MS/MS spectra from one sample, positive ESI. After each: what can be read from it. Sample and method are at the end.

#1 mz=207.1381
81.070;0.07 C6H9+, 85.029;0.30 C4H5O2+, 105.070;0.07 C8H9+, 109.101;0.16 C8H13+ loss of C5H6O2, 119.086;0.08 C9H11+ loss of C4H8O2
123.117;0.19 C9H15+ loss of C4H4O2, 147.081;0.07 C10H11O+ loss of C3H8O, 147.117;0.11 C11H15+ loss of C2H4O2, 151.075;0.08 C9H11O2+ loss of C4H8, 207.138;1.00 C13H19O2+ (precursor)
Result: Composition C13H19O2+; not identified further. (p = 0.99). Elutes at 7.6 min.

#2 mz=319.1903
57.034;0.50 C3H5O+, 67.055;0.50 C5H7+, 79.055;0.53 C6H7+, 91.055;1.00 C7H7+, 93.070;0.57 C7H9+
105.070;0.63 C8H9+, 119.086;0.80 C9H11+, 131.086;0.47 C10H11+, 157.101;0.55 C12H13+, 319.191;0.58 C19H27O4+ (precursor)
Result: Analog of 9-hydroxy-1,4a-dimethyl-7-propan-2-yl-2,3,4,9,10,10a-hexahydrophenanthrene-1-carboxylic acid (CC(C)c1ccc2c(c1)C(O)CC1C(C)(C(=O)O)CCCC21C); mass difference +1.9793, +O -CH2. That gives C19H26O4 ([M+H]+). The scaffold is a hypothesis. Elutes at 7.3 min.

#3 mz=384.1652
74.097;0.54 C4H12N+, 102.055;1.00 C4H8NO2+, 191.106;0.11 C12H15O2+, 195.102;0.69 C11H15O3+, 217.123;0.09 C14H17O2+
218.083;0.10 C12H12NO3+, 237.112;0.20 C13H17O4+, 245.117;0.22, 288.123;0.26 C16H18NO4+ loss of C2H8O4, 320.149;0.10 C17H22NO5+ loss of CH2O2 + H2O
Result: C18H26NO8+; most likely C18H25NO8 as [M+H]+. No structure assigned. Class: Carboxylic acids and derivatives. (p = 0.98). Elutes at 7.5 min.

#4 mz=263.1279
119.086;0.29 C9H11+, 133.101;0.32 C10H13+, 147.117;0.30 C11H15+, 157.102;0.29 C12H13+, 161.096;0.32 C11H13O+
175.112;0.41 C12H15O+ loss of C3H4O3, 189.091;0.33 C12H13O2+ loss of C3H6O2, 203.107;0.56 C13H15O2+ loss of C2H4O2, 217.123;0.33 C14H17O2+ loss of CH2O2, 263.128;1.00 C15H19O4+ (precursor)
Result: Composition C15H19O4+; not identified further. (p = 1.00). Elutes at 7.6 min.

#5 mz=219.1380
119.086;0.19 C9H11+, 131.086;0.33 C10H11+ loss of C4H8O2, 145.101;0.42 C11H13+ loss of C3H6O2, 159.081;0.31 C11H11O+ loss of C3H8O, 159.117;0.46 C12H15+ loss of C2H4O2
173.097;0.20 C12H13O+ loss of C2H6O, 173.133;0.37 C13H17+ loss of CH2O2, 177.091;0.22 C11H13O2+ loss of C3H6, 201.127;0.19, 219.138;1.00 C14H19O2+ (precursor)
Result: Composition C14H19O2+; not identified further. (p = 1.00). Elutes at 7.9 min.

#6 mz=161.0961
91.055;0.06 C7H7+ loss of C4H6O, 105.070;0.26 C8H9+ loss of C3H4O, 119.086;0.19 C9H11+ loss of C2H2O, 128.062;0.05 C10H8+•, 133.065;0.08 C9H9O+ loss of C2H4
133.101;0.18 C10H13+ loss of CO, 137.987;0.09, 143.086;0.20 C11H11+ loss of H2O, 146.073;0.05 C10H10O+•, 161.096;1.00 C11H13O+ (precursor)
Result: Composition C11H13O+; not identified further. (p = 1.00). Elutes at 7.4 min.

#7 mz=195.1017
55.019;0.12 C3H3O+, 93.070;0.13 C7H9+, 107.049;0.10 C7H7O+ loss of C4H8O2, 107.086;0.12 C8H11+ loss of C3H4O3, 121.065;1.00 C8H9O+ loss of C3H6O2
121.102;0.12 C9H13+ loss of C2H2O3, 135.081;0.38 C9H11O+ loss of C2H4O2, 135.117;0.13, 163.075;0.74 C10H11O2+ loss of CH4O, 195.102;0.20 C11H15O3+ (precursor)
Result: Composition C11H15O3+; not identified further. (p = 1.00). Elutes at 7.9 min.

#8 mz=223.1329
93.071;0.41 C7H9+, 107.086;0.63 C8H11+, 121.101;0.40 C9H13+, 135.081;0.47 C9H11O+ loss of C4H8O2, 145.101;0.46 C11H13+ loss of C2H6O3
149.096;0.51 C10H13O+ loss of C3H6O2, 163.076;0.38 C10H11O2+ loss of C3H8O, 163.112;1.00 C11H15O+ loss of C2H4O2, 191.106;0.56 C12H15O2+ loss of CH4O, 223.133;0.49 C13H19O3+ (precursor)
Result: Composition C13H19O3+; not identified further. (p = 1.00). Elutes at 7.4 min.

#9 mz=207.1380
69.070;0.19 C5H9+, 105.070;0.22 C8H9+, 119.086;0.31 C9H11+ loss of C4H8O2, 133.101;0.31 C10H13+ loss of C3H6O2, 147.081;0.28 C10H11O+ loss of C3H8O
147.117;0.33 C11H15+ loss of C2H4O2, 151.076;0.21 C9H11O2+ loss of C4H8, 161.097;0.18 C11H13O+ loss of C2H6O, 183.102;0.28, 207.137;1.00 C13H19O2+ (precursor)
Result: Composition C13H19O2+; not identified further. (p = 0.99). Elutes at 7.8 min.

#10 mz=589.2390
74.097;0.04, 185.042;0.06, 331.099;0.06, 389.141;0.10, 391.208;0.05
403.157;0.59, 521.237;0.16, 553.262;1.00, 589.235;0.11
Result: No confident match or formula. Elutes at 7.3 min.

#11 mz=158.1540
57.071;0.15 C4H9+, 102.092;0.49 C5H12NO+ loss of C4H8, 158.154;1.00 C9H20NO+ (precursor)
Result: C9H20NO+; most likely C9H19NO as [M+H]+. No structure assigned. (p = 0.98). Elutes at 7.3 min.

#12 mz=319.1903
117.070;0.50 C9H9+, 129.070;0.49 C10H9+, 131.086;0.62 C10H11+, 143.086;0.80 C11H11+, 157.101;0.52 C12H13+
185.132;0.70 C14H17+, 199.148;0.43 C15H19+, 209.133;0.39 C16H17+, 227.143;0.69 C16H19O+ loss of C3H8O3, 319.191;1.00 C19H27O4+ (precursor)
Result: Composition C19H27O4+; not identified further. (p = 1.00). Elutes at 7.4 min.

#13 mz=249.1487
119.086;0.61 C9H11+, 133.101;0.56 C10H13+, 147.080;0.50 C10H11O+, 161.096;0.72 C11H13O+ loss of C4H8O2, 175.076;0.45 C11H11O2+ loss of C4H10O
175.112;0.62 C12H15O+ loss of C3H6O2, 189.092;0.69 C12H13O2+ loss of C3H8O, 189.128;0.72 C13H17O+ loss of C2H4O2, 203.143;0.50 C14H19O+ loss of CH2O2, 249.149;1.00 C15H21O3+ (precursor)
Result: C15H21O3+; most likely C15H20O3 as [M+H]+. No structure assigned. (p = 0.84). Elutes at 7.6 min.

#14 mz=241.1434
107.086;0.39 C8H11+, 119.086;0.28 C9H11+, 121.101;1.00 C9H13+, 125.096;0.45 C8H13O+, 135.117;0.99 C10H15+
163.112;0.63 C11H15O+ loss of C2H6O3, 177.128;0.23 C12H17O+ loss of CH2O2 + H2O, 181.086;0.34 C10H13O3+ loss of C3H8O, 181.122;0.34 C11H17O2+ loss of C2H4O2, 205.123;0.40 C13H17O2+ loss of 2 H2O
Result: C13H21O4+; most likely C13H20O4 as [M+H]+. No structure assigned. (p = 0.95). Elutes at 7.2 min.

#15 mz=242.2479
57.071;0.03 C4H9+, 58.066;0.02 C3H8N+, 60.056;0.16, 86.061;0.37 C4H8NO+, 87.068;0.29
102.092;0.04 C5H12NO+, 214.086;0.03, 227.224;0.48, 242.248;1.00 C15H32NO+ (precursor)
Result: Composition C15H32NO+; not identified further. (p = 0.97). Elutes at 7.8 min.

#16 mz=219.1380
119.086;0.17 C9H11+, 131.086;0.29 C10H11+ loss of C4H8O2, 135.080;0.19 C9H11O+ loss of C5H8O, 145.101;0.33 C11H13+ loss of C3H6O2, 159.081;0.21 C11H11O+ loss of C3H8O
159.117;0.39 C12H15+ loss of C2H4O2, 163.075;0.22 C10H11O2+ loss of C4H8, 173.096;0.20 C12H13O+ loss of C2H6O, 173.133;0.35 C13H17+ loss of CH2O2, 219.138;1.00 C14H19O2+ (precursor)
Result: Composition C14H19O2+; not identified further. (p = 1.00). Elutes at 7.8 min.

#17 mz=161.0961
78.950;0.05, 91.055;0.10 C7H7+ loss of C4H6O, 105.070;0.37 C8H9+ loss of C3H4O, 114.971;0.05, 119.086;0.30 C9H11+ loss of C2H2O
133.065;0.16 C9H9O+ loss of C2H4, 133.101;0.27 C10H13+ loss of CO, 137.987;0.13, 143.085;0.09 C11H11+ loss of H2O, 161.096;1.00 C11H13O+ (precursor)
Result: Composition C11H13O+; not identified further. (p = 0.99). Elutes at 7.2 min.

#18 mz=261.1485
145.101;0.30 C11H13+, 159.081;0.27 C11H11O+, 159.117;0.34 C12H15+, 173.096;0.29 C12H13O+ loss of C4H8O2, 173.133;0.30 C13H17+ loss of C3H4O3
187.112;0.63 C13H15O+ loss of C3H6O2, 201.092;0.32 C13H13O2+ loss of C3H8O, 201.127;0.53 C14H17O+ loss of C2H4O2, 215.144;0.27 C15H19O+ loss of CH2O2, 261.149;1.00 C16H21O3+ (precursor)
Result: Composition C16H21O3+; not identified further. (p = 1.00). Elutes at 7.9 min.

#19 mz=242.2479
58.066;0.02 C3H8N+, 60.056;0.24, 86.061;0.39 C4H8NO+, 87.068;0.28, 102.092;0.04 C5H12NO+
198.222;0.03 C13H28N+ loss of C2H4O, 227.224;0.55, 242.248;1.00 C15H32NO+ (precursor)
Result: Composition C15H32NO+; not identified further. (p = 0.97). Elutes at 7.7 min.

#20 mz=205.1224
105.070;0.17 C8H9+, 119.086;0.22 C9H11+ loss of C4H6O2, 131.086;0.24 C10H11+ loss of C3H6O2, 145.065;0.17 C10H9O+ loss of C3H8O, 145.101;0.48 C11H13+ loss of C2H4O2
147.080;0.21 C10H11O+ loss of C3H6O, 159.117;0.32 C12H15+ loss of CH2O2, 163.112;0.58 C11H15O+ loss of C2H2O, 187.113;0.18 C13H15O+ loss of H2O, 205.122;1.00 C13H17O2+ (precursor)
Result: Composition C13H17O2+; not identified further. (p = 1.00). Elutes at 7.2 min.

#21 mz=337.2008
97.029;0.44 C5H5O2+, 107.086;0.30 C8H11+, 119.086;0.34 C9H11+, 151.076;0.47 C9H11O2+, 157.101;0.27 C12H13+
175.112;0.27 C12H15O+, 217.123;0.34 C14H17O2+, 235.133;1.00 C14H19O3+, 259.133;0.29 C16H19O3+ loss of C3H10O2, 337.203;0.53 C19H29O5+ (precursor)
Result: Composition C19H29O5+; not identified further. (p = 0.99). Elutes at 7.1 min.

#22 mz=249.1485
119.086;0.46 C9H11+, 133.101;0.41 C10H13+, 147.081;0.42 C10H11O+, 147.117;0.45 C11H15+, 161.096;0.61 C11H13O+ loss of C4H8O2
189.091;0.64 C12H13O2+ loss of C3H8O, 189.127;0.77 C13H17O+ loss of C2H4O2, 203.143;0.59 C14H19O+ loss of CH2O2, 231.138;0.42 C15H19O2+ loss of H2O, 249.149;1.00 C15H21O3+ (precursor)
Result: C15H21O3+; most likely C15H20O3 as [M+H]+. No structure assigned. (p = 0.84). Elutes at 7.0 min.

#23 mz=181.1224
55.055;0.22 C4H7+, 93.070;0.23 C7H9+ loss of C4H8O2, 107.086;0.35 C8H11+ loss of C3H6O2, 111.044;1.00 C6H7O2+ loss of C5H10, 125.060;0.34 C7H9O2+ loss of C4H8
135.081;0.26 C9H11O+ loss of C2H6O, 135.117;0.28 C10H15+ loss of CH2O2, 145.101;0.19 C11H13+ loss of 2 H2O, 163.112;0.27 C11H15O+ loss of H2O, 181.122;0.51 C11H17O2+ (precursor)
Result: C11H17O2+; most likely C11H16O2 as [M+H]+. No structure assigned. (p = 0.85). Elutes at 7.3 min.

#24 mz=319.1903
57.034;0.56 C3H5O+, 67.055;0.47 C5H7+, 79.055;0.52 C6H7+, 91.055;1.00 C7H7+, 93.070;0.42 C7H9+
105.070;0.53 C8H9+, 119.034;0.38 C4H7O4+, 119.086;0.59 C9H11+, 131.086;0.34 C10H11+, 157.101;0.35 C12H13+
Result: Composition C19H27O4+; not identified further. (p = 0.99). Elutes at 7.2 min.

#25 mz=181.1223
93.070;0.24 C7H9+ loss of C4H8O2, 107.086;0.29 C8H11+ loss of C3H6O2, 121.065;0.18 C8H9O+ loss of C3H8O, 121.101;0.42 C9H13+ loss of C2H4O2, 125.060;0.17 C7H9O2+ loss of C4H8
135.080;0.18, 135.117;0.31 C10H15+ loss of CH2O2, 163.076;0.16, 163.112;0.32 C11H15O+ loss of H2O, 181.122;1.00 C11H17O2+ (precursor)
Result: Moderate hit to Dihydroactinidiolide, CC1(C)CCCC2(C)OC(=O)C=C12; C11H16O2 as [M+H]+. The formula is firmer than the structure. Belongs to Organoheterocyclic compounds / Benzofurans. Elutes at 7.1 min.

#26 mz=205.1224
105.070;0.26 C8H9+, 119.086;0.25 C9H11+ loss of C4H6O2, 131.086;0.36 C10H11+ loss of C3H6O2, 145.101;0.74 C11H13+ loss of C2H4O2, 159.080;0.25 C11H11O+ loss of C2H6O
159.117;0.44 C12H15+ loss of CH2O2, 163.112;0.27 C11H15O+ loss of C2H2O, 177.128;0.22 C12H17O+ loss of CO, 187.075;0.29, 205.122;1.00 C13H17O2+ (precursor)
Result: Composition C13H17O2+; not identified further. (p = 1.00). Elutes at 7.5 min.

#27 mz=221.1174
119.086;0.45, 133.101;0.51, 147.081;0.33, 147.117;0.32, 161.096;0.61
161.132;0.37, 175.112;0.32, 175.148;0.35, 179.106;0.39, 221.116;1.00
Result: Unassigned. Elutes at 7.6 min.

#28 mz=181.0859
93.070;0.53 C7H9+ loss of C3H4O3, 107.086;0.56 C8H11+ loss of C2H2O3, 121.065;0.55 C8H9O+ loss of C2H4O2, 121.101;0.96, 135.081;0.29 C9H11O+ loss of CH2O2
135.117;0.38, 139.076;0.28 C8H11O2+ loss of C2H2O, 163.075;0.29 C10H11O2+ loss of H2O, 163.112;0.43, 181.086;1.00 C10H13O3+ (precursor)
Result: Composition C10H13O3+; not identified further. (p = 1.00). Elutes at 7.0 min.

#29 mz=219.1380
131.086;0.14 C10H11+ loss of C4H8O2, 135.081;0.09 C9H11O+ loss of C5H8O, 145.101;0.16 C11H13+ loss of C3H6O2, 159.081;0.12 C11H11O+ loss of C3H8O, 159.117;0.20 C12H15+ loss of C2H4O2
163.075;0.22 C10H11O2+ loss of C4H8, 173.097;0.09 C12H13O+ loss of C2H6O, 173.133;0.17 C13H17+ loss of CH2O2, 201.128;0.08 C14H17O+ loss of H2O, 219.138;1.00 C14H19O2+ (precursor)
Result: Composition C14H19O2+; not identified further. (p = 1.00). Elutes at 7.7 min.

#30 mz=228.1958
55.055;0.20 C4H7+, 67.055;0.34 C5H7+, 69.070;0.23 C5H9+, 81.071;0.44 C6H9+, 83.086;0.42 C6H11+
95.086;1.00 C7H11+, 97.102;0.22 C7H13+, 109.102;0.53 C8H13+, 133.101;0.13 C10H13+ loss of C3H13NO2, 175.148;0.27 C13H19+ loss of 2 H2O + NH3
Result: Composition C13H26NO2+; not identified further. Class: Fatty Acyls. (p = 1.00). Elutes at 7.5 min.

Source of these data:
Source given for the study: environmental samples
Instrument: Q Exactive HF
Preparation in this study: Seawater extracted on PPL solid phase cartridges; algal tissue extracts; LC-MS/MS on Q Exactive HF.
Sample: water position: Benthos; extract: PPL solid phase extraction; material: seawater dissolved organic matter; setting: kelp forest site 1
Study: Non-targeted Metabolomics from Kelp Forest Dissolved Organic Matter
